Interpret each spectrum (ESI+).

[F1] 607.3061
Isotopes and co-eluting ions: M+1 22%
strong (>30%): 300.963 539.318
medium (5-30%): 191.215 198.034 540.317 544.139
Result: Unknown. It comes off at 529 s. CE 40.

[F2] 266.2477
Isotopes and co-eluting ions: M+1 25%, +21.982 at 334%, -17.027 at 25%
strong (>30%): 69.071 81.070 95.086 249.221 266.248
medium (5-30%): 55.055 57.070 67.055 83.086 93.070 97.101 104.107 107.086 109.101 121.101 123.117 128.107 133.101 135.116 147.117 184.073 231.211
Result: Ion formula C17H32NO+; adduct and structure open. Estimated probability 0.99. It comes off at 531 s. CE 40.
Peak assignments: 266.248 precursor; 249.221 C17H29O+ (loss of NH3); 231.211 C17H27+ (loss of H2O + NH3); 135.116 C10H15+ (loss of C7H17NO); 133.101 C10H13+ (loss of C7H19NO); 128.107 C7H14NO+ (loss of C10H18); 123.117 C9H15+ (loss of C8H17NO); 121.101 C9H13+ (loss of C8H19NO); 109.101 C8H13+ (loss of C9H19NO); 107.086 C8H11+ (loss of C9H21NO); 104.107 C5H14NO+ (loss of C12H18); 97.101 C7H13+ (loss of C10H19NO); 95.086 C7H11+ (loss of C10H21NO); 93.070 C7H9+ (loss of C10H23NO); 83.086 C6H11+ (loss of C11H21NO); 81.070 C6H9+ (loss of C11H23NO); 69.071 C5H9+ (loss of C12H23NO); 67.055 C5H7+ (loss of C12H25NO); 57.070 C4H9+; 55.055 C4H7+

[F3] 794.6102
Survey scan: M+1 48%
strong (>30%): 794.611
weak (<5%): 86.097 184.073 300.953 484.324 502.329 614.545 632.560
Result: Ion formula C44H85NNaO9+; adduct and structure open. This ion alone may not settle the call. Estimated probability 0.95. It comes off at 532 s. CE 40.
Peak assignments: 794.611 precursor; 632.560 C38H75NNaO4+ (loss of C6H10O5); 484.324 C24H47NNaO7+; 184.073 C9H12O4+•; 86.097 C5H12N+

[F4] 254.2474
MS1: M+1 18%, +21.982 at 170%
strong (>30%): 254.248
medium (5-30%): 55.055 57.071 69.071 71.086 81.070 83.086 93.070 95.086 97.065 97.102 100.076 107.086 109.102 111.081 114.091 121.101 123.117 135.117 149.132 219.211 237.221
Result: Ion formula C16H32NO+; adduct and structure open. Class: Fatty Acyls. Estimated probability 1.00. It comes off at 535 s. CE 40.
Peak assignments: 254.248 precursor; 237.221 C16H29O+ (loss of NH3); 219.211 C16H27+ (loss of H2O + NH3); 135.117 C10H15+ (loss of C6H17NO); 123.117 C9H15+ (loss of C7H17NO); 121.101 C9H13+ (loss of C7H19NO); 114.091 C6H12NO+ (loss of C10H20); 111.081 C7H11O+ (loss of C9H21N); 109.102 C8H13+ (loss of C8H19NO); 107.086 C8H11+ (loss of C8H21NO); 100.076 C5H10NO+ (loss of C11H22); 97.102 C7H13+ (loss of C9H19NO); 97.065 C6H9O+ (loss of C10H23N); 95.086 C7H11+ (loss of C9H21NO); 93.070 C7H9+ (loss of C9H23NO); 83.086 C6H11+ (loss of C10H21NO); 81.070 C6H9+ (loss of C10H23NO); 71.086 C5H11+ (loss of C11H21NO); 69.071 C5H9+ (loss of C11H23NO); 57.071 C4H9+ (loss of C12H23NO); 55.055 C4H7+ (loss of C12H25NO)

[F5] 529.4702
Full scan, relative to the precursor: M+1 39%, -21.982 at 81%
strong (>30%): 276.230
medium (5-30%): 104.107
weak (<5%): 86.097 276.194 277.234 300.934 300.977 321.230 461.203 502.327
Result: Ion formula C32H62N2NaO2+; adduct and structure open. This ion alone may not settle the call. Estimated probability 0.90. It comes off at 536 s. CE 40.
Peak assignments: 276.230 C16H31NNaO+; 104.107 C5H14NO+; 86.097 C5H12N+

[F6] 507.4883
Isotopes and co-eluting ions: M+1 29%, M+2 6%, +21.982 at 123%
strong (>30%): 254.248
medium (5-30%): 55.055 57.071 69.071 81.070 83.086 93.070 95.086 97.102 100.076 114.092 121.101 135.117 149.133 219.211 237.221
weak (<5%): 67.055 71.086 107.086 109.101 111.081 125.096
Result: Ion formula C32H63N2O2+; adduct and structure open. Estimated probability 0.92. It comes off at 536 s. CE 40.
Peak assignments: 254.248 C16H32NO+; 237.221 C16H29O+; 219.211 C16H27+; 149.133 C11H17+; 135.117 C10H15+; 125.096 C8H13O+; 121.101 C9H13+; 114.092 C6H12NO+; 107.086 C8H11+; 100.076 C5H10NO+; 97.102 C7H13+; 95.086 C7H11+; 93.070 C7H9+; 83.086 C6H11+; 81.070 C6H9+; 71.086 C5H11+; 69.071 C5H9+; 67.055 C5H7+; 57.071 C4H9+; 55.055 C4H7+

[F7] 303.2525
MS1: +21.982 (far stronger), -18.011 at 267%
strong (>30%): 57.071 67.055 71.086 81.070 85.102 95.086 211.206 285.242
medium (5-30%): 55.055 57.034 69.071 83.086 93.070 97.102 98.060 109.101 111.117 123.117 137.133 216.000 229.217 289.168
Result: C17H34O4, seen as [M+H]+: MG 14:0. Belongs to monoacylglycerol. It comes off at 536 s. CE 40.
Peak assignments: 285.242 C17H33O3+ (loss of H2O); 229.217 C14H29O2+ (loss of C3H6O2); 211.206 C14H27O+ (loss of C3H8O3); 137.133 C10H17+ (loss of C7H18O4); 123.117 C9H15+ (loss of C8H20O4); 111.117 C8H15+ (loss of C9H20O4); 109.101 C8H13+ (loss of C9H22O4); 97.102 C7H13+; 95.086 C7H11+; 85.102 C6H13+; 83.086 C6H11+; 81.070 C6H9+; 71.086 C5H11+; 69.071 C5H9+; 67.055 C5H7+; 57.071 C4H9+; 57.034 C3H5O+; 55.055 C4H7+

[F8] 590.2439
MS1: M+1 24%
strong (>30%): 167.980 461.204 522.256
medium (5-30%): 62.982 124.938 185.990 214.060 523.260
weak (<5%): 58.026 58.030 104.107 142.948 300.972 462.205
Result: No annotation. It comes off at 537 s. CE 40.

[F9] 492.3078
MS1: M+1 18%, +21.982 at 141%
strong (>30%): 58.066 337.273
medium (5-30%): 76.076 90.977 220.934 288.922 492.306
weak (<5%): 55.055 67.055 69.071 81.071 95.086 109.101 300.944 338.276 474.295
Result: C24H47NO7P+; most likely C24H46NO7P as [M+H]+. No structure assigned. Class: Glycerophospholipids. Estimated probability 0.93. It comes off at 538 s. CE 40.
Peak assignments: 492.306 precursor; 337.273 C21H37O3+ (loss of C3H10NO4P); 95.086 C7H11+; 81.071 C6H9+; 76.076 C3H10NO+; 67.055 C5H7+; 58.066 C3H8N+
Candidates for C24H46NO7P [M+H]+, with the chance of each: CCCCCC=CCC=CCCCCCCCC(=O)OCC(O)COP(=O)(O)OCCNC (in silico), p=16%; CCCCCC=CCC=CCCCCCCCC(=O)OC(CO)COP(=O)(O)OCCNC (in silico), p=6%; none of these, p=78%

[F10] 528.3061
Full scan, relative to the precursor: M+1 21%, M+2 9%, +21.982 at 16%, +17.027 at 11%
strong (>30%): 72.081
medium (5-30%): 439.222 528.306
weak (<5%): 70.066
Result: C25H48NNaO7P+; most likely C25H48NO7P as [M+Na]+. No structure assigned. Class: Glycerophospholipids. This ion alone may not settle the call. Estimated probability 0.92. It comes off at 543 s. CE 40.
Peak assignments: 528.306 precursor; 439.222 C21H37NaO6P+ (loss of C4H11NO); 72.081 C4H10N+

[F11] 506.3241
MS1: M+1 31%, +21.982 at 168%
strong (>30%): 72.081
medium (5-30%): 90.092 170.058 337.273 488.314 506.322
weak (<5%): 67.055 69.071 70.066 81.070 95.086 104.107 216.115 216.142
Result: C25H49NO7P+; most likely C25H48NO7P as [M+H]+. No structure assigned. Class: Glycerophospholipids. Estimated probability 0.99. It comes off at 544 s. CE 40.
Peak assignments: 506.322 precursor; 488.314 C25H47NO6P+ (loss of H2O); 337.273 C21H37O3+ (loss of C4H12NO4P); 170.058 C4H13NO4P+; 90.092 C4H12NO+; 72.081 C4H10N+; 67.055 C5H7+
Candidates for C25H48NO7P [M+H]+, with the chance of each: CCCCCC=CCC=CCCCCCCCC(=O)OC(CO)COP(=O)(O)OCCN(C)C, p=23%; CCCCCC=CCC=CCCCCCCCC(=O)OCC(O)COP(=O)(O)OCCN(C)C (in silico), p=16%; none of these, p=61%

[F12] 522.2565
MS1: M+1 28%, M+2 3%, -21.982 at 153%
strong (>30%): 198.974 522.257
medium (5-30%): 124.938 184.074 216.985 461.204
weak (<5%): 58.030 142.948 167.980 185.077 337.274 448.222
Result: Unassigned. It comes off at 545 s. CE 40.

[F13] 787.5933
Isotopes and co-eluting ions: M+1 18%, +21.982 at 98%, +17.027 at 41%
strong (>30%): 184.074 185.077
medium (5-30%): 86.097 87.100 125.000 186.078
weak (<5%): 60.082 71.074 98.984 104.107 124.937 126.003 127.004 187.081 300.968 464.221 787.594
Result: No annotation. It comes off at 548 s. CE 40.

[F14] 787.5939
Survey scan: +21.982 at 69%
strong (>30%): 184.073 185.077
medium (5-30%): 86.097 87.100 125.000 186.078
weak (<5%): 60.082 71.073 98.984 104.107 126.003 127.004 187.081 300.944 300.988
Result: Unassigned. It comes off at 553 s. CE 40.

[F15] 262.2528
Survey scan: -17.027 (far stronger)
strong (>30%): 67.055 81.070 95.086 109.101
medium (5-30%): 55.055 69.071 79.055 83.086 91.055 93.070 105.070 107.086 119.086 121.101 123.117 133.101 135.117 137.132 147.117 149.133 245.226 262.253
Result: Ion formula C18H32N+; adduct and structure open. Estimated probability 0.99. It comes off at 554 s. CE 40.
Peak assignments: 262.253 precursor; 245.226 C18H29+ (loss of NH3); 149.133 C11H17+ (loss of C7H15N); 147.117 C11H15+ (loss of C7H17N); 137.132 C10H17+ (loss of C8H15N); 135.117 C10H15+ (loss of C8H17N); 133.101 C10H13+ (loss of C8H19N); 123.117 C9H15+ (loss of C9H17N); 121.101 C9H13+ (loss of C9H19N); 119.086 C9H11+ (loss of C9H21N); 109.101 C8H13+ (loss of C10H19N); 107.086 C8H11+ (loss of C10H21N); 105.070 C8H9+ (loss of C10H23N); 95.086 C7H11+ (loss of C11H21N); 93.070 C7H9+ (loss of C11H23N); 91.055 C7H7+ (loss of C11H25N); 83.086 C6H11+ (loss of C12H21N); 81.070 C6H9+ (loss of C12H23N); 79.055 C6H7+ (loss of C12H25N); 69.071 C5H9+ (loss of C13H23N); 67.055 C5H7+ (loss of C13H25N); 55.055 C4H7+

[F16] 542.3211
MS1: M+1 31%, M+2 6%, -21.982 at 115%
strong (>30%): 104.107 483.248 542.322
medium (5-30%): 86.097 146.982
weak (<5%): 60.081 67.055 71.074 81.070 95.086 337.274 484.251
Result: Ion formula C26H50NNaO7P+; adduct and structure open. Class: Glycerophospholipids. Estimated probability 0.97. It comes off at 556 s. CE 40.
Peak assignments: 542.322 precursor; 483.248 C23H41NaO7P+ (loss of C3H9N); 146.982 C2H5NaO4P+; 104.107 C5H14NO+; 86.097 C5H12N+

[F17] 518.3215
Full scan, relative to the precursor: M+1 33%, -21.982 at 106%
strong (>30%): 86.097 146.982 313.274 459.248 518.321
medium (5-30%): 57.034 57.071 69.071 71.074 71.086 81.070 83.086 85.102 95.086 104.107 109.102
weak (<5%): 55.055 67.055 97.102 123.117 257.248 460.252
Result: Ion formula C24H50NNaO7P+; adduct and structure open. Class: Glycerophospholipids. Estimated probability 1.00. It comes off at 558 s. CE 40.
Peak assignments: 518.321 precursor; 459.248 C21H41NaO7P+ (loss of C3H9N); 313.274 C19H37O3+; 146.982 C2H5NaO4P+; 109.102 C8H13+; 104.107 C5H14NO+; 95.086 C7H11+; 86.097 C5H12N+; 85.102 C6H13+; 83.086 C6H11+; 81.070 C6H9+; 71.086 C5H11+; 69.071 C5H9+; 57.071 C4H9+; 57.034 C3H5O+

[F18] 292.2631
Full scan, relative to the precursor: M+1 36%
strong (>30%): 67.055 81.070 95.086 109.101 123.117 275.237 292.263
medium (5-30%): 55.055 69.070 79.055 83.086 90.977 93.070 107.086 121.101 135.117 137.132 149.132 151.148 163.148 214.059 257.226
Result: Ion formula C19H34NO+; adduct and structure open. Estimated probability 0.99. It comes off at 560 s. CE 40.
Peak assignments: 292.263 precursor; 275.237 C19H31O+ (loss of NH3); 257.226 C19H29+ (loss of H2O + NH3); 163.148 C12H19+ (loss of C7H15NO); 151.148 C11H19+ (loss of C8H15NO); 149.132 C11H17+ (loss of C8H17NO); 137.132 C10H17+ (loss of C9H17NO); 135.117 C10H15+ (loss of C9H19NO); 123.117 C9H15+ (loss of C10H19NO); 121.101 C9H13+ (loss of C10H21NO); 109.101 C8H13+ (loss of C11H21NO); 107.086 C8H11+ (loss of C11H23NO); 95.086 C7H11+ (loss of C12H23NO); 93.070 C7H9+ (loss of C12H25NO); 83.086 C6H11+; 81.070 C6H9+; 79.055 C6H7+; 69.070 C5H9+; 67.055 C5H7+; 55.055 C4H7+

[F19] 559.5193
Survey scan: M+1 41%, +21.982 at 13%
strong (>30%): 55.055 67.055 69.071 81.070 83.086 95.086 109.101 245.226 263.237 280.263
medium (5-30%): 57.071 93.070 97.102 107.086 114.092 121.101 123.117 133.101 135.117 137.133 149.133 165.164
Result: Ion formula C36H67N2O2+; adduct and structure open. Class: Fatty Acyls. Estimated probability 0.99. It comes off at 561 s. CE 40.
Peak assignments: 280.263 C18H34NO+; 263.237 C18H31O+; 245.226 C18H29+; 165.164 C12H21+; 149.133 C11H17+; 137.133 C10H17+; 135.117 C10H15+; 133.101 C10H13+; 123.117 C9H15+; 121.101 C9H13+; 114.092 C6H12NO+; 109.101 C8H13+; 107.086 C8H11+; 97.102 C7H13+; 95.086 C7H11+; 93.070 C7H9+; 83.086 C6H11+; 81.070 C6H9+; 69.071 C5H9+; 67.055 C5H7+; 57.071 C4H9+; 55.055 C4H7+

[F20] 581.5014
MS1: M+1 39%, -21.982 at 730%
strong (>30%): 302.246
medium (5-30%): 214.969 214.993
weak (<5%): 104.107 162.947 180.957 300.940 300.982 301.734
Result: Ion formula C36H66N2NaO2+; adduct and structure open. This ion alone may not settle the call. Estimated probability 0.97. It comes off at 562 s. CE 40.
Peak assignments: 302.246 C18H33NNaO+

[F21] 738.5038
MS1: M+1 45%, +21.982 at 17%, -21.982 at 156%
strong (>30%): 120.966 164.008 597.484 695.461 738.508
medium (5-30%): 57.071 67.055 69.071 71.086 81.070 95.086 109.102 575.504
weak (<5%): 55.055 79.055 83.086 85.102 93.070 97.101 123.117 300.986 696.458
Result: C39H74NNaO8P+; most likely C39H74NO8P as [M+Na]+. No structure assigned. Class: Glycerophospholipids. Estimated probability 0.90. It comes off at 562 s. CE 40.
Peak assignments: 738.508 precursor; 695.461 C37H69NaO8P+ (loss of C2H5N); 597.484 C37H66NaO4+ (loss of C2H8NO4P); 164.008 C2H8NNaO4P+; 109.102 C8H13+; 95.086 C7H11+; 85.102 C6H13+; 81.070 C6H9+; 79.055 C6H7+; 71.086 C5H11+; 69.071 C5H9+; 67.055 C5H7+; 57.071 C4H9+; 55.055 C4H7+

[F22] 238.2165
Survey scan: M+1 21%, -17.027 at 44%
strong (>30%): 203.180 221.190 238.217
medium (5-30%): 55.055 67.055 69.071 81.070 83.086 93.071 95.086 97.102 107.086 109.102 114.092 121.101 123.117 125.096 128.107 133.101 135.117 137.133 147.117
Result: Ion formula C15H28NO+; adduct and structure open. Estimated probability 0.97. It comes off at 563 s. CE 40.
Peak assignments: 238.217 precursor; 221.190 C15H25O+ (loss of NH3); 203.180 C15H23+ (loss of H2O + NH3); 137.133 C10H17+ (loss of C5H11NO); 135.117 C10H15+ (loss of C5H13NO); 128.107 C7H14NO+ (loss of C8H14); 125.096 C8H13O+ (loss of C7H15N); 123.117 C9H15+ (loss of C6H13NO); 121.101 C9H13+ (loss of C6H15NO); 114.092 C6H12NO+ (loss of C9H16); 109.102 C8H13+ (loss of C7H15NO); 107.086 C8H11+ (loss of C7H17NO); 97.102 C7H13+ (loss of C8H15NO); 95.086 C7H11+ (loss of C8H17NO); 93.071 C7H9+ (loss of C8H19NO); 83.086 C6H11+ (loss of C9H17NO); 81.070 C6H9+ (loss of C9H19NO); 69.071 C5H9+ (loss of C10H19NO); 67.055 C5H7+ (loss of C10H21NO); 55.055 C4H7+ (loss of C11H21NO)

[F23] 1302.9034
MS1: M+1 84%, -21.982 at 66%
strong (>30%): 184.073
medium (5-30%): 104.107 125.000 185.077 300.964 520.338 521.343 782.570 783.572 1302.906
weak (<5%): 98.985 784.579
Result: No annotation. It comes off at 564 s. CE 40.

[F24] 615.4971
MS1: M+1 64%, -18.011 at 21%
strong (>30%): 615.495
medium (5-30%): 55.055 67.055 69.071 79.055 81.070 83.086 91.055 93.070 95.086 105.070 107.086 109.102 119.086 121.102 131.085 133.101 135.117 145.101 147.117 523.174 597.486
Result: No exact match. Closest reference: DG 36:6 ([M+H]+ 613.4827), shifted by +2.0157 (+H2). (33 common, 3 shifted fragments) So [M+H]+ of C39H66O5. Most simply two more hydrogens (a reduced form), position undetermined. The link is tentative. It comes off at 564 s. CE 40.
Peak assignments: 615.495 precursor; 147.117 C11H15+; 145.101 C11H13+; 135.117 C10H15+; 133.101 C10H13+; 131.085 C10H11+; 121.102 C9H13+; 119.086 C9H11+; 109.102 C8H13+; 107.086 C8H11+; 105.070 C8H9+; 95.086 C7H11+; 93.070 C7H9+; 91.055 C7H7+; 83.086 C6H11+; 81.070 C6H9+; 79.055 C6H7+; 69.071 C5H9+; 67.055 C5H7+; 55.055 C4H7+

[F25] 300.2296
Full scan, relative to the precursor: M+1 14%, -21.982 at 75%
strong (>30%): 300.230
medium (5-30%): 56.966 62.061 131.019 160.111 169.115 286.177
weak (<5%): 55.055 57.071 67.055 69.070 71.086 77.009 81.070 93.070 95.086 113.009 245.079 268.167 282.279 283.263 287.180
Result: Ion formula C18H31NNaO+; adduct and structure open. This ion alone may not settle the call. Estimated probability 0.94. It comes off at 569 s. CE 40.
Peak assignments: 300.230 precursor; 160.111 C9H15NNa+ (loss of C9H16O); 95.086 C7H11+; 93.070 C7H9+; 81.070 C6H9+; 71.086 C5H11+; 69.070 C5H9+; 67.055 C5H7+; 62.061 C2H8NO+; 57.071 C4H9+; 55.055 C4H7+

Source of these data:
Species: Triticum aestivum
Acquired on: Thermo Q Exactive HF-X Orbitrap
Strain: Zhengmai 7698
Method: positive polarity, C18
Extract: 80% methanol
Material: grain
Sample: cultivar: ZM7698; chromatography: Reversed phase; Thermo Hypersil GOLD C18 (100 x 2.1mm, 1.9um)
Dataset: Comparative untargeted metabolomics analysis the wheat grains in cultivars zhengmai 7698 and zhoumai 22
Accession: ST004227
